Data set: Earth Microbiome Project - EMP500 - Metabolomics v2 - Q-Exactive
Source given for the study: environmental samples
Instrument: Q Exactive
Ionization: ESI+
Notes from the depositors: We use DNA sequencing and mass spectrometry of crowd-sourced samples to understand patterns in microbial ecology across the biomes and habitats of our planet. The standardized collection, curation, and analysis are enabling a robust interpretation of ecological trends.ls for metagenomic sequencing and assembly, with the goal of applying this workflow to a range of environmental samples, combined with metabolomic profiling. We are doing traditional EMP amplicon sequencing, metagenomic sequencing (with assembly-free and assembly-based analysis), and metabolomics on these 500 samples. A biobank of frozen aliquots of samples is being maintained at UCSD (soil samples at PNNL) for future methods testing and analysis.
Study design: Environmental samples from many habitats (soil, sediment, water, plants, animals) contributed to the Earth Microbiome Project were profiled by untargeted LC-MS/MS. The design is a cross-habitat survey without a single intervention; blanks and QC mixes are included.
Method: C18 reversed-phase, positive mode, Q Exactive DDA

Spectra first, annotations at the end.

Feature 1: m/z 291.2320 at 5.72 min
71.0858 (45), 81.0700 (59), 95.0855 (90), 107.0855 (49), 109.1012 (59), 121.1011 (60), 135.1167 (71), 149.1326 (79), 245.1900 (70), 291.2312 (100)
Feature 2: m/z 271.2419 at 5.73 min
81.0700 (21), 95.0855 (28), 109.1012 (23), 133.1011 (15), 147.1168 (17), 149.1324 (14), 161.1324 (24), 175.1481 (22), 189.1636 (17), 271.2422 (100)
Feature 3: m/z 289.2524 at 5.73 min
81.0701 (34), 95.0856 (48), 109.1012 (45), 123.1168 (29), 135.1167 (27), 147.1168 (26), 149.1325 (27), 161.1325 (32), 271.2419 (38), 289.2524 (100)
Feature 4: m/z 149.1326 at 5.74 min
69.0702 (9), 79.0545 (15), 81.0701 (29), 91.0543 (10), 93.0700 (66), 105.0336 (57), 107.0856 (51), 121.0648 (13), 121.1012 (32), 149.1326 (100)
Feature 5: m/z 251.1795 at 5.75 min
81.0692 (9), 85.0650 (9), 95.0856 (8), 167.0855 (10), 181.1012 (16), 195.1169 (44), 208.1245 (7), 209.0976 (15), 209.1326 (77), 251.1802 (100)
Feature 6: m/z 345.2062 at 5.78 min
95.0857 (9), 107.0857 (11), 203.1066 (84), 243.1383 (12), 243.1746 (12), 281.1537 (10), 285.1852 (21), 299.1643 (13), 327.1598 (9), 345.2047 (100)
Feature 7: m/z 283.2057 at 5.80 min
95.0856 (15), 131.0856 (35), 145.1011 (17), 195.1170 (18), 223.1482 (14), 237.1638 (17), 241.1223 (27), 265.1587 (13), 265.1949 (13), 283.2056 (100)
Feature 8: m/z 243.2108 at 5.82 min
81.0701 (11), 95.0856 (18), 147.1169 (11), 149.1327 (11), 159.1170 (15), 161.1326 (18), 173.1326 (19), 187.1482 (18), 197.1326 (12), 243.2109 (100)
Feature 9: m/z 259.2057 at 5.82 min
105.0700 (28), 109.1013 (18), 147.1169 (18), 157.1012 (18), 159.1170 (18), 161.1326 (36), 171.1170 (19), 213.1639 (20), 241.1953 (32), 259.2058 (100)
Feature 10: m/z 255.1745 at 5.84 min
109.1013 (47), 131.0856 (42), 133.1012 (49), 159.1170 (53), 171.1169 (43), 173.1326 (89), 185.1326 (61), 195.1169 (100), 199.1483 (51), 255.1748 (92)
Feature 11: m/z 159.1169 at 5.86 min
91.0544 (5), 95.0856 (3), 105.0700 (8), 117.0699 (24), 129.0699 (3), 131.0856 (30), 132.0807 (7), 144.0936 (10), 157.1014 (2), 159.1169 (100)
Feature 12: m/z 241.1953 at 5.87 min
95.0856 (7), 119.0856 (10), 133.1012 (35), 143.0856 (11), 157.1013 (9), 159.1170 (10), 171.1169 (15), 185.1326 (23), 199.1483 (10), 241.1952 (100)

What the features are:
1 (291.2320): Ion formula C19H31O2+; adduct and structure open.
Peaks:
71.0858 = C5H11+
81.0700 = C6H9+
95.0855 = C7H11+
107.0855 = C8H11+
109.1012 = C8H13+
149.1326 = C11H17+
245.1900 = C17H25O+ (loss of C2H6O)
291.2312 = C19H31O2+ precursor
2 (271.2419): Ion formula C20H31+; adduct and structure open.
Peaks:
81.0700 = C6H9+
95.0855 = C7H11+
109.1012 = C8H13+
149.1324 = C11H17+
161.1324 = C12H17+
175.1481 = C13H19+ (loss of C7H12)
189.1636 = C14H21+ (loss of C6H10)
271.2422 = C20H31+ precursor
3 (289.2524): Ion formula C20H33O+; adduct and structure open. (p = 1.00).
Peaks:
81.0701 = C6H9+
95.0856 = C7H11+
109.1012 = C8H13+
123.1168 = C9H15+
149.1325 = C11H17+
161.1325 = C12H17+
271.2419 = C20H31+ (loss of H2O)
289.2524 = C20H33O+ precursor
4 (149.1326): Ion formula C11H17+; adduct and structure open.
Peaks:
69.0702 = C5H9+ (loss of C6H8)
79.0545 = C6H7+ (loss of C5H10)
81.0701 = C6H9+ (loss of C5H8)
91.0543 = C7H7+ (loss of C4H10)
93.0700 = C7H9+ (loss of C4H8)
107.0856 = C8H11+ (loss of C3H6)
149.1326 = C11H17+ precursor
5 (251.1795): Ion formula C19H23+; adduct and structure open.
Peaks:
81.0692 = C6H9+
95.0856 = C7H11+
167.0855 = C13H11+ (loss of C6H12)
181.1012 = C14H13+ (loss of C5H10)
195.1169 = C15H15+ (loss of C4H8)
209.1326 = C16H17+ (loss of C3H6)
251.1802 = C19H23+ precursor
6 (345.2062): Ion C21H29O4+, likely [M+H]+ of C21H28O4; structure open. Likely class: Prenol lipids. (p = 0.92).
Peaks:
95.0857 = C7H11+
107.0857 = C8H11+
203.1066 = C13H15O2+
243.1383 = C16H19O2+
243.1746 = C17H23O+
281.1537 = C19H21O2+ (loss of C2H8O2)
285.1852 = C19H25O2+ (loss of C2H4O2)
299.1643 = C19H23O3+ (loss of C2H6O)
345.2047 = C21H29O4+ precursor
7 (283.2057): Ion formula C20H27O+; adduct and structure open.
Peaks:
95.0856 = C7H11+
195.1170 = C15H15+ (loss of C5H12O)
223.1482 = C17H19+ (loss of C3H8O)
237.1638 = C18H21+ (loss of C2H6O)
265.1949 = C20H25+ (loss of H2O)
283.2056 = C20H27O+ precursor
8 (243.2108): Ion formula C18H27+; adduct and structure open. (p = 1.00).
Peaks:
81.0701 = C6H9+
95.0856 = C7H11+
149.1327 = C11H17+ (loss of C7H10)
161.1326 = C12H17+ (loss of C6H10)
187.1482 = C14H19+ (loss of C4H8)
243.2109 = C18H27+ precursor
9 (259.2057): Ion formula C18H27O+; adduct and structure open. Likely class: Fatty Acyls.
Peaks:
105.0700 = C8H9+
109.1013 = C8H13+
161.1326 = C12H17+ (loss of C6H10O)
213.1639 = C16H21+ (loss of C2H6O)
241.1953 = C18H25+ (loss of H2O)
259.2058 = C18H27O+ precursor
10 (255.1745): Ion formula C18H23O+; adduct and structure open.
Peaks:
109.1013 = C8H13+
185.1326 = C14H17+ (loss of C4H6O)
195.1169 = C15H15+ (loss of C3H8O)
199.1483 = C15H19+ (loss of C3H4O)
255.1748 = C18H23O+ precursor
11 (159.1169): Ion formula C12H15+; adduct and structure open.
Peaks:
91.0544 = C7H7+ (loss of C5H8)
95.0856 = C7H11+ (loss of C5H4)
105.0700 = C8H9+ (loss of C4H6)
117.0699 = C9H9+ (loss of C3H6)
129.0699 = C10H9+ (loss of C2H6)
144.0936 = C11H12+•
12 (241.1953): Ion formula C18H25+; adduct and structure open. (p = 1.00).
Peaks:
95.0856 = C7H11+
119.0856 = C9H11+
143.0856 = C11H11+ (loss of C7H14)
185.1326 = C14H17+ (loss of C4H8)
199.1483 = C15H19+ (loss of C3H6)
241.1952 = C18H25+ precursor
